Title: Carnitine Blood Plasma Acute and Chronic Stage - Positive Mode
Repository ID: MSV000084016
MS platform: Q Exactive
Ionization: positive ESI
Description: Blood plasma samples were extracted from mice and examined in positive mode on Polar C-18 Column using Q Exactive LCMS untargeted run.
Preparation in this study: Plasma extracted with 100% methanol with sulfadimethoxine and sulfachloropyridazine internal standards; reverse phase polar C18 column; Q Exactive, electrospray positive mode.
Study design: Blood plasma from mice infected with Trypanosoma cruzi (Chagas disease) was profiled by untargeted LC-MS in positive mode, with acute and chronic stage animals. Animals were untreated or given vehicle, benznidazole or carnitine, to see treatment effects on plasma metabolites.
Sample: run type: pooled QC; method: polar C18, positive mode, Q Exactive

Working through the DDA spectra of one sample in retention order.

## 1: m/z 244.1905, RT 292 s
55.0549 10 C4H7+
57.0706 5 C4H9+
67.0548 7 C5H7+
69.0704 10 C5H9+
81.0704 15 C6H9+
83.0860 14 C6H11+
93.0703 6 C7H9+
95.0859 11 C7H11+
97.1016 10 C7H13+
107.0858 9 C8H11+
121.1013 7 C9H13+
163.1481 12 C12H19+ (CH7NO3 lost)
180.1745 17 C12H22N+ (CH2O2 + H2O lost)
226.1799 100 C13H24NO2+ (H2O lost)
Assignment: C13H26NO3+; most likely C13H25NO3 as [M+H]+. No structure assigned. Estimated probability 0.98.
Structure candidates for C13H25NO3 [M+H]+, most likely first: 13-amino-13-oxotridecanoic acid, NC(=O)CCCCCCCCCCCC(=O)O (in silico), p=0.21; other, p=0.79

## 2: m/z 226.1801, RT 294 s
55.0549 23 C4H7+
57.0706 11 C4H9+
67.0548 14 C5H7+
69.0704 20 C5H9+
81.0704 29 C6H9+
83.0860 28 C6H11+
93.0703 14 C7H9+
95.0859 24 C7H11+
97.1015 18 C7H13+
107.0858 17 C8H11+
121.1013 13 C9H13+
163.1479 23 C12H19+ (CH5NO2 lost)
180.1745 46 C12H22N+ (CH2O2 lost)
226.1798 100 C13H24NO2+ (precursor)
Assignment: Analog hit: FA 13:1;O2 | [M+H-H2O]+ | delta -0.9840 | +HN -O. (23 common, 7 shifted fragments) Ion formula C13H24NO2+. Suggests O replaced by NH (such as acid to amide). The link is tentative. May be an in-source fragment of 1.

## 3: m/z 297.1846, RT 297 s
93.0704 8 C7H9+
107.0856 5 C8H11+
131.0854 7 C10H11+
145.1012 50 C11H13+
169.1011 6 C13H13+
181.1012 8 C14H13+
195.1169 24 C15H15+
209.1327 8 C16H17+ (C4H8O2 lost)
221.1324 5 C17H17+ (C3H8O2 lost)
236.1558 16 C18H20+•
237.1640 6 C18H21+ (C2H4O2 lost)
251.1792 19 C19H23+ (CH2O2 lost)
282.1610 12 C19H22O2+•
297.1845 100 C20H25O2+ (precursor)
Assignment: The ion is C20H25O2+. Class: Prenol lipids. Estimated probability 1.00.

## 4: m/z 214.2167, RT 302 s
57.0707 20 C4H9+
67.0549 10 C5H7+
69.0706 9 C5H9+
71.0861 11 C5H11+
72.9377 8
81.0705 14 C6H9+
90.9482 7
95.0860 29 C7H11+
109.1014 7 C8H13+
149.9410 6
149.9607 12
161.1323 9
172.9765 11
214.2167 100 C13H28NO+ (precursor)
Assignment: C13H28NO+; most likely C13H27NO as [M+H]+. No structure assigned. Estimated probability 0.91.
Structure candidates for C13H27NO [M+H]+, most likely first: N-methyldodecanamide, CCCCCCCCCCCC(=O)NC, p=0.11; Tridecanamide, CCCCCCCCCCCCC(N)=O, p=0.08; N,N-dimethylundecanamide, CCCCCCCCCCC(=O)N(C)C, p=0.04; other, p=0.77

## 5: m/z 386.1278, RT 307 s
57.0455 3
106.0654 4 C7H8N+
108.0445 5 C6H6NO+
153.0777 4
156.0117 3 C6H6NO2S+
214.0829 4
215.0922 3
229.1082 90 C12H13N4O+
230.1159 24 C12H14N4O+•
231.1238 22 C12H15N4O+
386.1276 100 C18H20N5O3S+ (precursor)
Assignment: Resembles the [M+H]+ spectrum of Sulfapyrazole (Cc1cc(NS(=O)(=O)c2ccc(N)cc2)n(-c2ccccc2)n1, m/z 329.1067); the precursor differs by +C2H3NO. (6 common, 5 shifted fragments) Ion C18H20N5O3S+, neutral C18H19N5O3S. Treat the relationship as a lead only.

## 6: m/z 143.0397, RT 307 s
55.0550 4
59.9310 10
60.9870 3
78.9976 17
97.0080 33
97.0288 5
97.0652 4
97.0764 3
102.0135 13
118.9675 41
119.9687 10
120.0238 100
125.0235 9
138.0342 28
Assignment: Not annotated.

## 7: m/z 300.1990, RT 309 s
55.0550 15 C4H7+
67.0549 30 C5H7+
69.0705 24 C5H9+
79.0548 61 C6H7+
81.0704 43 C6H9+
91.0546 16 C7H7+
93.0703 83 C7H9+
95.0859 24 C7H11+
107.0859 50 C8H11+
121.1013 32 C9H13+
163.1481 100 C12H19+
187.1483 15 C14H19+
205.1586 16 C14H21O+ (C2H9NOS lost)
283.1725 73 C16H27O2S+ (NH3 lost)
Assignment: The ion is C16H30NO2S+. Estimated probability 0.93.

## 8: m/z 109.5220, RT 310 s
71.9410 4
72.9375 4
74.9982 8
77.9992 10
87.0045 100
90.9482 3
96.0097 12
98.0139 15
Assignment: No annotation.

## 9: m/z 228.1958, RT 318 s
55.0550 30 C4H7+
57.0706 37 C4H9+
60.0451 100 C2H6NO+
67.0549 45 C5H7+
69.0705 22 C5H9+
81.0704 47 C6H9+
83.0860 29 C6H11+
95.0860 91 C7H11+
97.1016 18 C7H13+
109.1015 46 C8H13+
163.9403 28
175.1482 43 C13H19+ (2 H2O + NH3 lost)
193.1619 22
228.1998 27
Assignment: The ion is C13H26NO2+. Estimated probability 0.96.

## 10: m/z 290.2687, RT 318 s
56.0502 9 C3H6N+
57.0706 6 C4H9+
58.0659 5 C3H8N+
60.0451 2 C2H6NO+
71.0861 3 C5H11+
74.0606 9 C3H8NO+
86.0604 2 C4H8NO+
88.0762 31 C4H10NO+
118.0864 5 C5H12NO2+
122.0814 6 C4H12NO3+
242.2476 37 C15H32NO+ (CH4O2 lost)
272.2581 2 C16H34NO2+ (H2O lost)
290.2686 100 C16H36NO3+ (precursor)
Assignment: The ion is C16H36NO3+. Class: Organonitrogen compounds. Estimated probability 0.99.

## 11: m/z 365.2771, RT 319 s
57.0705 2 C4H9+
58.0658 1 C3H8N+
71.0861 1 C5H11+
95.0862 1 C7H11+
126.0526 25 C4H9NNaO2+
176.8006 1
176.8496 1
183.1753 1 C12H23O+
240.2320 20 C15H30NO+
261.9680 1
262.2141 21 C15H29NNaO+
296.8586 1
307.2719 22 C17H36N2NaO+ (C2H2O2 lost)
365.2768 100 C19H38N2NaO3+ (precursor)
Assignment: [M+Na]+ of C19H38N2O3: Lauramidopropyl betaine, CCCCCCCCCCCC(=O)NCCC[N+](C)(C)CC(=O)[O-], or an isomer much like it. Estimated probability 0.93.
Structure candidates for C19H38N2O3 [M+Na]+, most likely first: Lauramidopropyl betaine, CCCCCCCCCCCC(=O)NCCC[N+](C)(C)CC(=O)[O-], p=0.93; other, p=0.07

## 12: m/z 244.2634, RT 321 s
55.0550 2 C4H7+
57.0706 26 C4H9+
62.0608 20 C2H8NO+
69.0705 2 C5H9+
71.0862 16 C5H11+
72.0450 2
81.0704 1 C6H9+
83.0860 2 C6H11+
85.1016 8 C6H13+
180.1750 1
226.1805 6
226.2153 2
244.2633 100 C15H34NO+ (precursor)
Assignment: The ion is C15H34NO+. Estimated probability 1.00.

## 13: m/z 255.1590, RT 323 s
57.0706 17 C4H9+
95.0859 9 C7H11+
107.0859 7 C8H11+
109.1015 25 C8H13+
111.0807 9 C7H11O+
125.0962 5 C8H13O+
135.0805 6 C9H11O+
137.0962 8 C9H13O+
139.0754 11 C8H11O2+
149.1325 13 C11H17+
151.1481 10 C11H19+
167.1431 10 C11H19O+ (C3H4O3 lost)
195.1380 100 C12H19O2+ (C2H4O2 lost)
255.1585 21 C14H23O4+ (precursor)
Assignment: The ion is C14H23O4+. Estimated probability 0.99.

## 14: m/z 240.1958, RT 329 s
55.0550 13 C4H7+
67.0549 43 C5H7+
69.0705 14 C5H9+
79.0548 20 C6H7+
81.0704 66 C6H9+
83.0861 13 C6H11+
93.0704 21 C7H9+
95.0860 100 C7H11+
107.0859 15 C8H11+
109.1015 25 C8H13+
121.1014 26 C9H13+
187.1483 20 C14H19+ (2 H2O + NH3 lost)
223.1693 35 C14H23O2+ (NH3 lost)
240.1956 23 C14H26NO2+ (precursor)
Assignment: The ion is C14H26NO2+. Estimated probability 0.99.

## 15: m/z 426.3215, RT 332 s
81.0705 9 C6H9+
95.0859 6 C7H11+
105.0702 7 C8H9+
107.0859 8 C8H11+
119.0857 11 C9H11+
133.1013 7 C10H13+
145.1013 8 C11H13+
159.1166 11 C12H15+
185.1327 6 C14H17+
199.1481 8 C15H19+
213.1636 4 C16H21+
227.1794 6 C17H23+
355.2629 100 C24H35O2+ (H9NO3 lost)
373.2732 49 C24H37O3+ (2 H2O + NH3 lost)
Assignment: [M+NH4]+, C24H40O5, CC(CCC(=O)O)C1CCC2C3C(O)CC4CC(O)CCC4(C)C3CC(O)C12C, cholic acid [level 2] A positional isomer or stereoisomer could give the same spectrum.

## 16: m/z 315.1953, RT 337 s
84.9601 28
157.1018 25 C12H13+
159.1166 66 C12H15+
171.1165 23 C13H15+
185.1325 21 C14H17+
211.1483 37 C16H19+
213.1277 27 C15H17O+
213.1642 37 C16H21+
241.1948 22 C18H25+ (C2H2O3 lost)
251.1781 23
257.1534 61 C17H21O2+ (C3H6O lost)
259.1687 67 C17H23O2+ (C3H4O lost)
269.1894 45
315.1960 100 C20H27O3+ (precursor)
Assignment: The ion is C20H27O3+. Estimated probability 1.00.

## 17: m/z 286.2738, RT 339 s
57.0706 7 C4H9+
58.0659 6 C3H8N+
70.0657 4 C4H8N+
71.0861 3
86.0605 20 C4H8NO+
100.0760 30 C5H10NO+
268.2631 100 C17H34NO+ (H2O lost)
286.2736 48 C17H36NO2+ (precursor)
Assignment: C17H36NO2+; most likely C17H35NO2 as [M+H]+. No structure assigned. Estimated probability 0.90.

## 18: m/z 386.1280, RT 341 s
92.0499 4 C6H6N+
106.0655 12 C7H8N+
108.0447 11 C6H6NO+
133.0760 3 C8H9N2+
156.0113 7 C6H6NO2S+
157.0483 6
202.0974 3 C11H12N3O+
214.0845 5
215.0925 7 C11H11N4O+
229.1082 74 C12H13N4O+
230.1160 15 C12H14N4O+•
231.1238 22 C12H15N4O+
320.1497 3
386.1277 100 C18H20N5O3S+ (precursor)
Assignment: Level 3: related to the [M+H]+ ion of Sulfapyrazole, Cc1cc(NS(=O)(=O)c2ccc(N)cc2)n(-c2ccccc2)n1, with +C2H3NO (+57.0215 Da). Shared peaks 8, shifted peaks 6. Formula C18H19N5O3S, [M+H]+. The link is tentative.

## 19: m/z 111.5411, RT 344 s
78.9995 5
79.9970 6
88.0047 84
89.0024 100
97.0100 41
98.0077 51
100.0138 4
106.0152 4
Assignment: Unknown.

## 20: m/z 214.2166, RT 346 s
57.0706 25 C4H9+
67.0546 5 C5H7+
71.0861 13 C5H11+
72.9378 7
81.0703 5 C6H9+
88.0760 5 C4H10NO+
90.9480 8
95.0860 13 C7H11+
113.9637 5
149.9411 7
149.9608 14
167.9716 5
172.9768 13
214.2168 100 C13H28NO+ (precursor)
Assignment: C13H28NO+; most likely C13H27NO as [M+H]+. No structure assigned. Estimated probability 0.92.
Structure candidates for C13H27NO [M+H]+, most likely first: N-methyldodecanamide, CCCCCCCCCCCC(=O)NC, p=0.21; Tridecanamide, CCCCCCCCCCCCC(N)=O, p=0.08; N,N-dimethylundecanamide, CCCCCCCCCCC(=O)N(C)C, p=0.04; other, p=0.67

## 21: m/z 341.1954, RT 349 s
55.0549 4 C4H7+
71.0497 19 C4H7O+
83.0496 14 C5H7O+
101.0601 10 C5H9O2+
107.0495 86 C7H7O+
119.0703 8 C5H11O3+
133.0651 4 C9H9O+
147.0802 4 C10H11O+
149.0597 60 C9H9O2+
163.1116 44 C11H15O+
213.1103 5
267.1223 100 C14H19O5+ (C4H10O lost)
285.1335 13 C14H21O6+ (C4H8 lost)
323.1840 27
Assignment: The ion is C18H29O6+. Estimated probability 1.00.

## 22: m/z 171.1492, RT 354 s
55.0550 17 C4H7+
72.0450 89 C3H6NO+ (C6H13N lost)
83.0860 25 C6H11+ (C3H8N2O lost)
88.9530 23
89.0714 82 C3H9N2O+ (C6H10 lost)
97.0080 14
106.9634 5
120.0238 7
128.9510 8
129.9529 8
130.0081 9
148.0184 9
148.9772 4
171.1492 100 C9H19N2O+ (precursor)
Assignment: C9H19N2O+; most likely C9H18N2O as [M+H]+. No structure assigned. Estimated probability 0.92.
Structure candidates for C9H18N2O [M+H]+, most likely first: 3-Cyclohexyl-1,1-dimethylurea, CN(C)C(=O)NC1CCCCC1, p=0.28; other, p=0.72

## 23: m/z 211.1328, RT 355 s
57.0706 10 C4H9+
67.0549 9 C5H7+
69.0705 7 C5H9+
81.0704 14 C6H9+
95.0859 16 C7H11+
105.0340 10 C7H5O+
109.1015 13 C8H13+
119.9577 11
128.9507 15
137.0962 10 C9H13O+ (C3H6O2 lost)
146.9612 9
149.0600 9 C9H9O2+ (C3H10O lost)
151.1117 100 C10H15O+ (C2H4O2 lost)
211.1316 23 C12H19O3+ (precursor)
Assignment: The ion is C12H19O3+. Estimated probability 1.00.

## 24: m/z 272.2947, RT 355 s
57.0706 25 C4H9+
62.0608 17 C2H8NO+
71.0861 14 C5H11+
85.1017 9 C6H13+
230.8907 2
248.9018 1
254.2456 3
272.2944 100 C17H38NO+ (precursor)
Assignment: The ion is C17H38NO+. Estimated probability 1.00.

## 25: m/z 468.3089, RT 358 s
57.0706 4
60.0815 15 C3H10N+
71.0735 4
86.0969 48 C5H12N+
104.1073 100 C5H14NO+
124.9999 26 C2H6O4P+
184.0733 95 C5H15NO4P+
450.2973 9 C22H45NO6P+ (H2O lost)
468.3082 39 C22H47NO7P+ (precursor)
Assignment: Level 3: LPC 14:0 | C22H46NO7P | [M+H]+. The spectrum gives chain length, not branching or attachment site.

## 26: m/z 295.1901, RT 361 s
57.0706 47 C4H9+
73.0288 12 C3H5O2+
83.0860 14 C6H11+
85.0289 78 C4H5O2+
101.0238 44 C4H5O3+
121.1012 11 C9H13+
133.1013 14 C10H13+
137.0598 14 C8H9O2+
139.1119 23 C9H15O+
175.1116 29 C12H15O+
193.1224 25 C12H17O2+
221.1170 100 C13H17O3+ (C4H10O lost)
239.1277 27 C13H19O4+ (C4H8 lost)
295.1904 50 C17H27O4+ (precursor)
Assignment: C17H27O4+; most likely C17H26O4 as [M+H]+. No structure assigned. Estimated probability 0.88.

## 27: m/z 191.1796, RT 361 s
83.0860 19 C6H11+
93.0703 21 C7H9+ (C7H14 lost)
105.9634 14
107.0858 38 C8H11+ (C6H12 lost)
113.9639 27
116.9664 20
119.0857 24 C9H11+ (C5H12 lost)
121.1013 34 C9H13+ (C5H10 lost)
135.1169 100 C10H15+ (C4H8 lost)
139.9820 25
140.0297 20
167.9767 23
168.0247 15
191.1794 34 C14H23+ (precursor)
Assignment: The ion is C14H23+. Estimated probability 0.94.

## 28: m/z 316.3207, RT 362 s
57.0706 8 C4H9+
58.0659 1
70.0658 12
71.0861 4 C5H11+
85.1017 2 C6H13+
88.0762 17
102.0917 3
106.0866 14
298.3100 5 C19H40NO+ (H2O lost)
316.3205 100 C19H42NO2+ (precursor)
Assignment: The ion is C19H42NO2+. Estimated probability 1.00.

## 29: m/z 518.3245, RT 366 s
60.0815 16 C3H10N+
71.0736 6
86.0969 49 C5H12N+
98.9846 3
104.1074 99 C5H14NO+
125.0000 28 C2H6O4P+
184.0734 100 C5H15NO4P+
500.3136 7 C26H47NO6P+ (H2O lost)
518.3242 32 C26H49NO7P+ (precursor)
Assignment: Lipid: LPC 18:3 (C26H48NO7P, [M+H]+). The chain is known only by its carbons and double bonds.

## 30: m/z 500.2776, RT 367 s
62.0608 58 C2H8NO+
67.0549 35 C5H7+
79.0548 30 C6H7+
81.0705 23 C6H9+
91.0548 33 C7H7+
93.0704 24 C7H9+
95.0859 15 C7H11+
98.9845 15 H4O4P+
105.0703 17 C8H9+
107.0859 14 C8H11+
119.0859 16 C9H11+
131.0852 17 C10H11+
328.2626 14
359.2579 100 C23H35O3+
Assignment: Lipid: LPE 20:5 (C25H42NO7P, [M+H]+).

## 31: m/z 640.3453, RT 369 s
67.0549 42 C5H7+
69.0706 18 C5H9+
79.0549 17 C6H7+
81.0704 36 C6H9+
86.0606 25 C4H8NO+
95.0860 31 C7H11+
106.0654 18 C7H8N+
122.0603 61 C7H8NO+
140.0707 32 C7H10NO2+
152.0706 32 C8H10NO2+
188.0918 57 C8H14NO4+
337.2732 100 C21H37O3+
538.2933 27 C28H45NO7P+
556.3024 64
Assignment: C29H55NO12P+; most likely C29H54NO12P as [M+H]+. No structure assigned. Estimated probability 0.90.
Structure candidates for C29H54NO12P [M+H]+, most likely first: CCCCCC=CCC=CCCCCCCCC(=O)OCC(O)COP(=O)(O)OCCNCC1(O)OCC(O)C(O)C1O, p=0.39; CCCCCC=CCC=CCCCCCCCC(=O)OC(CO)COP(=O)(O)OCCNCC1(O)OCC(O)C(O)C1O, p=0.27; Hexosyl LPE 18:2, CCCCCC=CCC=CCCCCCCCC(=O)OC(CO)COP(=O)(O)OCCNC1OC(CO)C(O)C(O)C1O, p=0.06; other, p=0.28

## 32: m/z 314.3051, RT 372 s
57.0706 7 C4H9+
58.0659 6 C3H8N+
70.0658 4
86.0605 21 C4H8NO+
100.0761 28 C5H10NO+
296.2944 100 C19H38NO+ (H2O lost)
314.3050 46 C19H40NO2+ (precursor)
Assignment: C19H40NO2+; most likely C19H39NO2 as [M+H]+. No structure assigned. Estimated probability 0.87.

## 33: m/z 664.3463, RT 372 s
67.0549 44 C5H7+
79.0548 36 C6H7+
81.0704 26 C6H9+
86.0605 33 C4H8NO+
91.0547 48 C7H7+
95.0495 28 C6H7O+
122.0602 86 C7H8NO+
140.0708 43 C7H10NO2+
152.0706 48 C8H10NO2+
188.0917 69 C8H14NO4+
220.0367 29 C7H11NO5P+
361.2732 100 C23H37O3+
562.2928 36 C30H45NO7P+
580.3029 81 C30H47NO8P+ (CH8O4 lost)
Assignment: C31H55NO12P+; most likely C31H54NO12P as [M+H]+. No structure assigned. Estimated probability 0.92.
Structure candidates for C31H54NO12P [M+H]+, most likely first: CCCCCC=CCC=CCC=CCC=CCCCC(=O)OC(CO)COP(=O)(O)OCCNCC1(O)OCC(O)C(O)C1O (in silico), p=0.14; CCCCCC=CCC=CCC=CCC=CCCCC(=O)OCC(O)COP(=O)(O)OCCNCC1(O)OCC(O)C(O)C1O (in silico), p=0.08; other, p=0.78
